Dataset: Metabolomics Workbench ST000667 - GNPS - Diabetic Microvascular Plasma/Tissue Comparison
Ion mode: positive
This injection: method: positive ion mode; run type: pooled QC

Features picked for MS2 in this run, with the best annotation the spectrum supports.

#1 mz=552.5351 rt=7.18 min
pic 552.5334 intensité 202 = C35H70NO3+ precursor; pic 534.5223 intensité 856 = C35H68NO2+ loss of H2O; pic 516.5130 intensité 254 = C35H66NO+ loss of 2 H2O; pic 504.5137 intensité 88 = C34H66NO+ loss of CH4O2; pic 282.2791 intensité 284 = C18H36NO+; pic 270.2788 intensité 45 = C17H36NO+; pic 264.2681 intensité 999 = C18H34N+; pic 252.2685 intensité 193 = C17H34N+
ID: Lipid: Cer 18:1;O2/17:0 (C35H69NO3, [M+H]+).

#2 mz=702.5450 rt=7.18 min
pic 702.5405 intensité 999 = C39H77NO7P+ precursor; pic 561.5215 intensité 153 = C37H69O3+; pic 462.2928 intensité 29; pic 392.2943 intensité 27 = C20H43NO4P+; pic 390.2764 intensité 39 = C20H41NO4P+; pic 364.2608 intensité 190 = C18H39NO4P+; pic 355.0638 intensité 26; pic 339.2880 intensité 608 = C21H39O3+; pic 313.2762 intensité 120 = C22H35N+•; pic 311.2605 intensité 47
ID: C39H77NO7P+; most likely C39H76NO7P as [M+H]+. No structure assigned. Confidence 0.99.

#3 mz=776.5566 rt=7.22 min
pic 776.5567 intensité 999 = C45H79NO7P+ precursor; pic 758.5431 intensité 15; pic 635.5364 intensité 106; pic 508.2775 intensité 24; pic 392.2916 intensité 173 = C20H43NO4P+; pic 385.2729 intensité 359; pic 307.2949 intensité 16; pic 184.0728 intensité 37 = C5H15NO4P+
ID: The ion is C45H79NO7P+. Confidence 1.00.

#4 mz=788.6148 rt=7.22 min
pic 788.6116 intensité 999 = C44H87NO8P+ precursor; pic 786.0831 intensité 55; pic 524.3694 intensité 19 = C26H55NO7P+; pic 184.9627 intensité 17; pic 184.0735 intensité 257 = C5H15NO4P+; pic 125.0002 intensité 22 = C2H6O4P+
ID: [M+H]+ of PC 36:1, C44H86NO8P (rule-based lipid annotation).

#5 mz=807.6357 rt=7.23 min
pic 807.6326 intensité 999 = C45H89N2NaO6P+ precursor; pic 748.5587 intensité 205 = C42H80NNaO6P+ loss of C3H9N; pic 624.5632 intensité 121; pic 504.3448 intensité 10
ID: [M+Na]+ of SM 40:2;O2, C45H89N2O6P. Confidence 0.93.

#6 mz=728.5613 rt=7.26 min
pic 728.5566 intensité 999 = C41H79NO7P+ precursor; pic 710.5497 intensité 17 = C41H77NO6P+ loss of H2O; pic 587.5358 intensité 154; pic 579.5362 intensité 49 = C37H71O4+; pic 460.2734 intensité 19; pic 392.2910 intensité 173 = C20H43NO4P+; pic 390.2762 intensité 102 = C20H41NO4P+; pic 339.2873 intensité 213; pic 337.2722 intensité 325 = C21H37O3+; pic 307.2973 intensité 20
ID: [M+H]+ of PE O-36:3, C41H78NO7P. Confidence 0.95.

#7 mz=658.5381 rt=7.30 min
pic 658.5386 intensité 999 = C41H72NO5+ precursor; pic 641.5142 intensité 576 = C41H69O5+ loss of NH3; pic 623.5057 intensité 497 = C41H67O4+ loss of H2O + NH3; pic 361.2713 intensité 211; pic 339.2896 intensité 160 = C21H39O3+; pic 337.2735 intensité 803 = C21H37O3+; pic 287.2363 intensité 201 = C20H31O+; pic 285.2205 intensité 54 = C20H29O+; pic 269.2270 intensité 67 = C20H29+; pic 203.1762 intensité 67
ID: Fragments are those of a diacylglycerol. Mass fits DG 18:2_20:4, C41H68O5, as [M+NH4]+.

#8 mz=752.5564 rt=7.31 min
pic 752.5584 intensité 999 = C43H79NO7P+ precursor; pic 734.5444 intensité 27 = C43H77NO6P+ loss of H2O; pic 611.5410 intensité 191 = C41H71O3+; pic 484.2832 intensité 46 = C25H43NO6P+; pic 392.2932 intensité 323; pic 361.2749 intensité 525 = C23H37O3+; pic 307.3004 intensité 24 = C21H39O+; pic 294.3157 intensité 24 = C20H40N+; pic 203.1789 intensité 24 = C15H23+
ID: [M+H]+ of PE O-38:5, C43H78NO7P. Confidence 0.99.

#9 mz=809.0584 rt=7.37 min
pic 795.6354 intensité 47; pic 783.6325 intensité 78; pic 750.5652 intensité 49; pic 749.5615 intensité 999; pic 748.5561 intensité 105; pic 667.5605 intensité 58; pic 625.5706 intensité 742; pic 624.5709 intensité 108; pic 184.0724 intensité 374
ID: Unassigned.

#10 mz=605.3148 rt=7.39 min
pic 605.3138 intensité 999 = C33H51O6P2+ precursor; pic 549.2524 intensité 81; pic 493.1906 intensité 62; pic 343.0864 intensité 57; pic 335.1778 intensité 299 = C19H28O3P+; pic 297.1261 intensité 70; pic 279.1152 intensité 365 = C15H20O3P+; pic 271.2058 intensité 160 = C19H27O+; pic 223.0526 intensité 135 = C11H12O3P+; pic 215.1431 intensité 62 = C15H19O+
ID: Tentative: Bis (2,4-di-tert-butylphenyl) pentaerythritol diphosphite (C33H50O6P2, [M+H]+), c1cc(OP2OCC3(COP(Oc4ccc(C(C)(C)C)cc4C(C)(C)C)OC3)CO2)c(C(C)(C)C)cc1C(C)(C)C, or a close isomer.

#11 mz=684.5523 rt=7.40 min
pic 684.5535 intensité 936 = C43H74NO5+ precursor; pic 667.5270 intensité 745 = C43H71O5+ loss of NH3; pic 649.5145 intensité 999; pic 643.2921 intensité 785; pic 624.3300 intensité 88; pic 429.0785 intensité 95; pic 389.3031 intensité 69 = C25H41O3+; pic 387.2878 intensité 194 = C25H39O3+; pic 337.2729 intensité 344 = C21H37O3+; pic 313.2496 intensité 147
ID: Level 3: DG 18:2_22:5 | C43H70O5 | [M+NH4]+.

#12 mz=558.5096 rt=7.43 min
pic 558.5076 intensité 116 = C33H68NO5+ precursor; pic 541.4840 intensité 41 = C33H65O5+ loss of NH3; pic 523.4691 intensité 999 = C33H63O4+ loss of H2O + NH3; pic 313.2733 intensité 317 = C19H37O3+; pic 285.2425 intensité 305 = C17H33O3+
ID: Level 3: DG 14:0_16:0 | C33H64O5 | [M+NH4]+.

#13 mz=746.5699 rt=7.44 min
pic 746.5807 intensité 907; pic 605.5489 intensité 999 = C39H73O4+; pic 184.0733 intensité 114 = C5H15NO4P+
ID: The ion is C41H81NO8P+. Likely class: Glycerophospholipids. Confidence 0.99.

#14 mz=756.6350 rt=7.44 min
pic 738.6211 intensité 999 = C44H84NO7+ loss of H2O; pic 615.5600 intensité 107 = C37H75O6+; pic 594.5821 intensité 65 = C38H76NO3+; pic 576.5696 intensité 417 = C38H74NO2+; pic 558.5577 intensité 121 = C38H72NO+; pic 365.2961 intensité 56; pic 364.2928 intensité 68; pic 363.2891 intensité 49 = C23H39O3+; pic 264.2694 intensité 91 = C18H34N+; pic 236.2373 intensité 156 = C16H30N+
ID: C44H86NO8+; most likely C44H85NO8 as [M+H]+. No structure assigned. Confidence 0.98.

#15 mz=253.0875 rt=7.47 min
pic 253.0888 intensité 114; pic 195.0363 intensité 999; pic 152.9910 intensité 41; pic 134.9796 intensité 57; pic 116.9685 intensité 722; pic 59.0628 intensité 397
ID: Unassigned.

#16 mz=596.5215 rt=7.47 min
pic 596.5270 intensité 187 = C36H70NO5+ precursor; pic 579.4934 intensité 53; pic 561.4846 intensité 999 = C36H65O4+ loss of H2O + NH3; pic 339.2889 intensité 149 = C21H39O3+; pic 337.2700 intensité 53; pic 311.2545 intensité 41; pic 299.2602 intensité 103; pic 228.1535 intensité 52
ID: C36H70NO5+; most likely C36H66O5 as [M+NH4]+. No structure assigned. Confidence 0.96.

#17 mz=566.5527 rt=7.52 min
pic 566.5562 intensité 110 = C36H72NO3+ precursor; pic 548.5387 intensité 999 = C36H70NO2+ loss of H2O; pic 530.5306 intensité 150 = C36H68NO+ loss of 2 H2O; pic 282.2761 intensité 52; pic 264.2668 intensité 300; pic 236.2374 intensité 218 = C16H30N+
ID: C36H72NO3+; most likely C36H71NO3 as [M+H]+. No structure assigned. Likely class: Sphingolipids. Confidence 0.99.

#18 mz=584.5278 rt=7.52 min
pic 584.5249 intensité 213 = C35H70NO5+ precursor; pic 567.5005 intensité 54 = C35H67O5+ loss of NH3; pic 549.4869 intensité 999 = C35H65O4+ loss of H2O + NH3; pic 339.2893 intensité 235 = C21H39O3+; pic 313.2740 intensité 221 = C19H37O3+; pic 311.2574 intensité 214 = C19H35O3+; pic 285.2409 intensité 195 = C17H33O3+
ID: Fragments are those of a diacylglycerol. Mass fits DG 32:1, C35H66O5, as [M+NH4]+.

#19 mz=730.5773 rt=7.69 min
pic 730.5707 intensité 999 = C41H81NO7P+ precursor; pic 589.5521 intensité 168; pic 462.2933 intensité 25; pic 392.2894 intensité 275; pic 339.2887 intensité 595 = C21H39O3+; pic 307.2982 intensité 33 = C21H39O+; pic 294.3140 intensité 25 = C20H40N+; pic 265.2535 intensité 25 = C18H33O+
ID: The ion is C41H81NO7P+. Likely class: Glycerophospholipids. Confidence 1.00.

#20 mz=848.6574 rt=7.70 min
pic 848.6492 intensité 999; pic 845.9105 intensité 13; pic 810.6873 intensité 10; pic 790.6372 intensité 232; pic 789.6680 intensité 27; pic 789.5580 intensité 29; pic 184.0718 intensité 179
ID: Level 3: PC O-42:6 | C50H90NO7P | [M+H]+.

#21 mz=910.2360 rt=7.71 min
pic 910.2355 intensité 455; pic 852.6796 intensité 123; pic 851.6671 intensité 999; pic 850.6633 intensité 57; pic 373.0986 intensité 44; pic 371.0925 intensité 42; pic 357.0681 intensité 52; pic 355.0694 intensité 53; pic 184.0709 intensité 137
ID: Unknown.

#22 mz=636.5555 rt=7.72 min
pic 636.5601 intensité 490 = C39H74NO5+ precursor; pic 619.5312 intensité 262 = C39H71O5+ loss of NH3; pic 601.5201 intensité 999 = C39H69O4+ loss of H2O + NH3; pic 339.2900 intensité 733 = C21H39O3+; pic 337.2751 intensité 638 = C21H37O3+
ID: [M+NH4]+ of DG 18:1_18:2, C39H70O5 (rule-based lipid annotation). Chain lengths come from the fragments; sn-positions and double-bond positions are open.

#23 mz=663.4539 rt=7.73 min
pic 663.4542 intensité 999 = C42H64O4P+ precursor; pic 607.3913 intensité 427 = C38H56O4P+ loss of C4H8; pic 551.3277 intensité 380 = C34H48O4P+; pic 495.2666 intensité 389 = C30H40O4P+; pic 439.2021 intensité 139 = C26H32O4P+; pic 383.1400 intensité 44 = C22H24O4P+
ID: Tris(2,4-di-tert-butylphenyl)phosphate, C42H63O4P, [M+H]+, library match (level 2). SMILES CC(C)(C)c1ccc(OP(=O)(Oc2ccc(C(C)(C)C)cc2C(C)(C)C)Oc2ccc(C(C)(C)C)cc2C(C)(C)C)c(C(C)(C)C)c1. Class: Organic phosphoric acids and derivatives.

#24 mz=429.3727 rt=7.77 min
pic 429.3722 intensité 999 = C29H49O2+ precursor; pic 371.0585 intensité 100; pic 331.2654 intensité 36 = C22H35O2+ loss of C7H14; pic 261.1863 intensité 33 = C17H25O2+; pic 219.1389 intensité 35 = C14H19O2+; pic 195.0352 intensité 51; pic 177.0868 intensité 35; pic 165.0912 intensité 272 = C10H13O2+; pic 163.1089 intensité 48; pic 149.0935 intensité 65
ID: The ion is C29H49O2+. Confidence 0.98.

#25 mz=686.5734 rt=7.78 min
pic 686.5710 intensité 999 = C43H76NO5+ precursor; pic 669.5472 intensité 820 = C43H73O5+ loss of NH3; pic 651.5369 intensité 995 = C43H71O4+ loss of H2O + NH3; pic 389.3059 intensité 64 = C25H41O3+; pic 387.2901 intensité 224 = C25H39O3+; pic 365.3087 intensité 60; pic 339.2892 intensité 378 = C21H39O3+; pic 337.2680 intensité 64; pic 313.2516 intensité 131 = C22H33O+; pic 295.2455 intensité 53
ID: diacylglycerol; DG 18:1_22:5; C43H72O5; [M+NH4]+.

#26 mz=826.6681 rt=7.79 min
pic 826.6683 intensité 999 = C48H93NO7P+ precursor; pic 808.6682 intensité 101; pic 646.6144 intensité 43 = C42H80NO3+; pic 628.6017 intensité 35 = C42H78NO2+; pic 264.2682 intensité 15 = C18H34N+; pic 184.0733 intensité 145 = C5H15NO4P+
ID: ether phosphatidylcholine; PC O-40:3; C48H92NO7P; [M+H]+.

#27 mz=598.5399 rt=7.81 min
pic 598.5451 intensité 168 = C36H72NO5+ precursor; pic 563.5010 intensité 999 = C36H67O4+ loss of H2O + NH3; pic 339.2921 intensité 151; pic 325.2711 intensité 61; pic 313.2733 intensité 58 = C19H37O3+; pic 299.2566 intensité 95 = C18H35O3+
ID: C36H72NO5+; most likely C36H68O5 as [M+NH4]+. No structure assigned. Likely class: Glycerolipids. Confidence 1.00.

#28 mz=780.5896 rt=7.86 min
pic 780.5866 intensité 999 = C45H83NO7P+ precursor; pic 721.4617 intensité 15; pic 639.5698 intensité 101 = C43H75O3+; pic 575.5015 intensité 10 = C37H67O4+; pic 494.3592 intensité 17 = C25H53NO6P+; pic 484.2709 intensité 18; pic 476.3574 intensité 23; pic 420.3228 intensité 181 = C22H47NO4P+; pic 361.2723 intensité 231 = C23H37O3+; pic 335.3308 intensité 16 = C23H43O+
ID: C45H83NO7P+; most likely C45H82NO7P as [M+H]+. No structure assigned. Likely class: Glycerophospholipids. Confidence 0.96.

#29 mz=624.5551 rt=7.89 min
pic 624.5541 intensité 258 = C38H74NO5+ precursor; pic 589.5162 intensité 999 = C38H69O4+ loss of H2O + NH3; pic 339.2878 intensité 131 = C21H39O3+; pic 337.2714 intensité 48; pic 327.2902 intensité 133 = C20H39O3+; pic 325.2746 intensité 113 = C20H37O3+
ID: C38H74NO5+; most likely C38H70O5 as [M+NH4]+. No structure assigned. Likely class: Glycerolipids. Confidence 0.98.

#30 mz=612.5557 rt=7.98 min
pic 612.5565 intensité 337 = C37H74NO5+ precursor; pic 595.5311 intensité 78 = C37H71O5+ loss of NH3; pic 577.5190 intensité 999 = C37H69O4+ loss of H2O + NH3; pic 339.2892 intensité 640 = C21H39O3+; pic 313.2742 intensité 636 = C19H37O3+
ID: [M+NH4]+ of DG 16:0_18:1, C37H70O5 (rule-based lipid annotation).
